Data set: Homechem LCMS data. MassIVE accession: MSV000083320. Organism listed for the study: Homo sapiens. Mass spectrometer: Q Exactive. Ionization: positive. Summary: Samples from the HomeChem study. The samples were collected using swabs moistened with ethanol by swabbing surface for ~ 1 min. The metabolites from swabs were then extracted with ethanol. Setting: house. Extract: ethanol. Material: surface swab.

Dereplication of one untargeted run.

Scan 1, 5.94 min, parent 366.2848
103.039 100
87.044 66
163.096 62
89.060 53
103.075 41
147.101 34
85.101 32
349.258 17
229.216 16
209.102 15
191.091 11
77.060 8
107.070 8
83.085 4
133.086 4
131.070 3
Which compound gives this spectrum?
C18H40NO6+; most likely C18H36O6 as [M+NH4]+. No structure assigned. Class: Carboxylic acids and derivatives.
Annotated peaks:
77.060 C3H9O2+
85.101 C6H13+
87.044 C4H7O2+
89.060 C4H9O2+
103.039 C4H7O3+
103.075 C5H11O2+
107.070 C4H11O3+
147.101 C7H15O3+
163.096 C7H15O4+
191.091 C8H15O5+ (C10H25NO lost)
209.102 C8H17O6+ (C10H23N lost)
229.216 C14H29O2+ (C4H11NO4 lost)
349.258 C18H37O6+ (NH3 lost)
Candidates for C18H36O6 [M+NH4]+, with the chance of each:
44% 2-[2-[2-(2-decoxyethoxy)ethoxy]ethoxy]acetic acid, CCCCCCCCCCOCCOCCOCCOCC(=O)O
56% not listed

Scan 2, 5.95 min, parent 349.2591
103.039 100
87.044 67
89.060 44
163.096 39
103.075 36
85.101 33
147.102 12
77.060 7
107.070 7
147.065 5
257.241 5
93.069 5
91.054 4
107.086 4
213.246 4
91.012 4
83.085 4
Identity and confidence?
C18H37O6+; most likely C18H36O6 as [M+H]+. No structure assigned.
Annotated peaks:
77.060 C3H9O2+
85.101 C6H13+
87.044 C4H7O2+
89.060 C4H9O2+
91.054 C7H7+
93.069 C7H9+
103.039 C4H7O3+
103.075 C5H11O2+
107.070 C4H11O3+
107.086 C8H11+
147.065 C6H11O4+
147.102 C7H15O3+
163.096 C7H15O4+ (C11H22O2 lost)
Candidates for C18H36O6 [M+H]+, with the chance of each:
12% 2-[2-[2-(2-decoxyethoxy)ethoxy]ethoxy]acetic acid, CCCCCCCCCCOCCOCCOCCOCC(=O)O
88% not listed

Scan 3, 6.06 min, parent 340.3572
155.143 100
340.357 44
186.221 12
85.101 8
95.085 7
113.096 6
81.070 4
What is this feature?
Ion formula C22H46NO+; adduct and structure open.
Annotated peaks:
81.070 C6H9+
85.101 C6H13+
95.085 C7H11+
113.096 C7H13O+
155.143 C10H19O+ (C12H27N lost)
186.221 C12H28N+ (C10H18O lost)
340.357 C22H46NO+ (precursor)

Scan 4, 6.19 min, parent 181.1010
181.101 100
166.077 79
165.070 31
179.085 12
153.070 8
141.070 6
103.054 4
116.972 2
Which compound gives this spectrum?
Ion formula C14H13+; adduct and structure open.
Annotated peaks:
103.054 C8H7+ (C6H6 lost)
141.070 C11H9+ (C3H4 lost)
153.070 C12H9+ (C2H4 lost)
165.070 C13H9+ (CH4 lost)
166.077 C13H10+•
181.101 C14H13+ (precursor)

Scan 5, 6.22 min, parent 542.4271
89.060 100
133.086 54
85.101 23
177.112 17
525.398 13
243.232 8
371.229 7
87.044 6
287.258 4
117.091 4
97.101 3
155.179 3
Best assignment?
C27H60NO9+; most likely C27H56O9 as [M+NH4]+. No structure assigned. Class: Organooxygen compounds.
Annotated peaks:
85.101 C6H13+
87.044 C4H7O2+
89.060 C4H9O2+
117.091 C6H13O2+
133.086 C6H13O3+
177.112 C8H17O4+
243.232 C15H31O2+
287.258 C17H35O3+
371.229 C16H35O9+ (C11H25N lost)
525.398 C27H57O9+ (NH3 lost)

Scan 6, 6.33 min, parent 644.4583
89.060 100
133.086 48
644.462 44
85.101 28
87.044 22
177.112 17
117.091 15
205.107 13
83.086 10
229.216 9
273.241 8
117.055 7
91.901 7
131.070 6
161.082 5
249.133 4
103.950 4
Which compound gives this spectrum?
C31H66NO12+; most likely C31H62O12 as [M+NH4]+. No structure assigned. Class: Carboxylic acids and derivatives.
Annotated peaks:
83.086 C6H11+
85.101 C6H13+
87.044 C4H7O2+
89.060 C4H9O2+
117.055 C5H9O3+
117.091 C6H13O2+
131.070 C6H11O3+
133.086 C6H13O3+
177.112 C8H17O4+
205.107 C9H17O5+
229.216 C14H29O2+
249.133 C11H21O6+
273.241 C16H33O3+
644.462 C31H66NO12+ (precursor)
Candidates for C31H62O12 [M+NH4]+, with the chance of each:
25% CCCCCCCCCCOCCOCCOCCOCCOCCOCCOCCOCCOCCOCCC(=O)O
4% CCCCCCCCCCOCCOCCOCCOCCOCCOCCOCCOCCOCCOCCOC=O (in silico)
71% not listed

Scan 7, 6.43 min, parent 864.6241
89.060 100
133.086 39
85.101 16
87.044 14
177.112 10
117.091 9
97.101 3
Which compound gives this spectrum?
C42H90NO16+; most likely C42H86O16 as [M+NH4]+. No structure assigned. Class: Organooxygen compounds.
Annotated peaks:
85.101 C6H13+
87.044 C4H7O2+
89.060 C4H9O2+
117.091 C6H13O2+
133.086 C6H13O3+
177.112 C8H17O4+
Candidates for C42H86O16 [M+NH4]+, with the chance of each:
30% CCCCCCCCCCCCOCCOCCOCCOCCOCCOCCOCCOCCOCCOCCOCCOCCOCCOCCOCCO
70% not listed

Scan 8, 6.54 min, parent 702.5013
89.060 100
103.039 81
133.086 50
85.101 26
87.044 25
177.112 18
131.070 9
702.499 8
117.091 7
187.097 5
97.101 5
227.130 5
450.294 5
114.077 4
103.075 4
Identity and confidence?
C34H72NO13+; most likely C34H68O13 as [M+NH4]+. No structure assigned. Class: Carboxylic acids and derivatives.
Annotated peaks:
85.101 C6H13+
87.044 C4H7O2+
89.060 C4H9O2+
97.101 C7H13+
103.039 C4H7O3+
117.091 C6H13O2+
131.070 C6H11O3+
133.086 C6H13O3+
177.112 C8H17O4+
187.097 C9H15O4+
702.499 C34H72NO13+ (precursor)

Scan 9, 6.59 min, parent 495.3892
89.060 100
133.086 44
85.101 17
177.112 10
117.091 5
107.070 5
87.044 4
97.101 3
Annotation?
Ion formula C26H55O8+; adduct and structure open. Class: Organooxygen compounds.
Annotated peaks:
85.101 C6H13+
87.044 C4H7O2+
89.060 C4H9O2+
107.070 C4H11O3+
117.091 C6H13O2+
133.086 C6H13O3+
177.112 C8H17O4+

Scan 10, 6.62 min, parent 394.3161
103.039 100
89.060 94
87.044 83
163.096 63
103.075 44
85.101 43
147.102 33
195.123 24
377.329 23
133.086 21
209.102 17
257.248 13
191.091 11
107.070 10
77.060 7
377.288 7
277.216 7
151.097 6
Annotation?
C20H44NO6+; most likely C20H40O6 as [M+NH4]+. No structure assigned.
Annotated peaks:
77.060 C3H9O2+
85.101 C6H13+
87.044 C4H7O2+
89.060 C4H9O2+
103.039 C4H7O3+
103.075 C5H11O2+
107.070 C4H11O3+
133.086 C6H13O3+
147.102 C7H15O3+
151.097 C6H15O4+
163.096 C7H15O4+
191.091 C8H15O5+
195.123 C8H19O5+ (C12H25NO lost)
209.102 C8H17O6+ (C12H27N lost)
257.248 C16H33O2+ (C4H11NO4 lost)
277.216 C18H29O2+ (C2H15NO4 lost)
377.288 C20H41O6+ (NH3 lost)
Candidates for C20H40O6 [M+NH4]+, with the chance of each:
37% 2-[2-[2-(2-dodecoxyethoxy)ethoxy]ethoxy]acetic acid, CCCCCCCCCCCCOCCOCCOCCOCC(=O)O
63% not listed

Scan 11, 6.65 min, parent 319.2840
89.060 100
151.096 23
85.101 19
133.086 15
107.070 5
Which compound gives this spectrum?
Ion formula C18H39O4+; adduct and structure open. Class: Organooxygen compounds.
Annotated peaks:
85.101 C6H13+
107.070 C4H11O3+
151.096 C6H15O4+ (C12H24 lost)

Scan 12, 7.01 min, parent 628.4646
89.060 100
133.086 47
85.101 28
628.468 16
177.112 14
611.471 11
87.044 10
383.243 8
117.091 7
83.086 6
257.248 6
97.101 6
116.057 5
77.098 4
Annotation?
C31H66NO11+; most likely C31H62O11 as [M+NH4]+. No structure assigned. Class: Carboxylic acids and derivatives.
Annotated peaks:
83.086 C6H11+
85.101 C6H13+
87.044 C4H7O2+
89.060 C4H9O2+
97.101 C7H13+
117.091 C6H13O2+
133.086 C6H13O3+
177.112 C8H17O4+
257.248 C16H33O2+
628.468 C31H66NO11+ (precursor)
Candidates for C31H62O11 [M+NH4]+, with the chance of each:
8% CCCCCCCCCCCCOCCOCCOCCOCCOCCOCCOCCOCCOCCC(=O)O
4% CCCCCCCCCCCCOCCOCCOCCOCCOCCOCCOCCOCCOCCOC=O (in silico)
88% not listed

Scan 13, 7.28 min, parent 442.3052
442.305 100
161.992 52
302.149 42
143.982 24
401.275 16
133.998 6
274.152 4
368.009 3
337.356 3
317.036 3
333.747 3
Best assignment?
C22H46NNaO4P+; most likely C22H46NO4P as [M+Na]+. No structure assigned. Class: Organic phosphonic acids and derivatives.
Annotated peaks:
133.998 CH6NNaO3P+
143.982 C2H4NNaO3P+
161.992 C2H6NNaO4P+
302.149 C12H26NNaO4P+ (C10H20 lost)
442.305 C22H46NNaO4P+ (precursor)
Candidates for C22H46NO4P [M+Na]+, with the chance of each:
13% CC(C)CCCCCCCOP(=O)(CC=NO)OCCCCCCCC(C)C
9% N-(2-didecoxyphosphorylethylidene)hydroxylamine, CCCCCCCCCCOP(=O)(CC=NO)OCCCCCCCCCC
3% CCCCCCCCCCOP(=O)(CNC=O)OCCCCCCCCCC (in silico)
75% not listed

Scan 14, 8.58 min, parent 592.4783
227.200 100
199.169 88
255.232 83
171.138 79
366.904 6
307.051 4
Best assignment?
C32H66NO8+; most likely C32H62O8 as [M+NH4]+. No structure assigned. Class: Glycerolipids.
Annotated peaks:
171.138 C10H19O2+
199.169 C12H23O2+
227.200 C14H27O2+
255.232 C16H31O2+
Candidates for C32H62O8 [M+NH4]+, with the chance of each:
20% CCCCCCCCCCCCCC(=O)OCCOCCOCCOCCOCCOC(=O)CCCCCCC (in silico)
4% CCCCCCCCCCCC(=O)OCCOCCOCCOCCOCCOC(=O)CCCCCCCCC
76% not listed
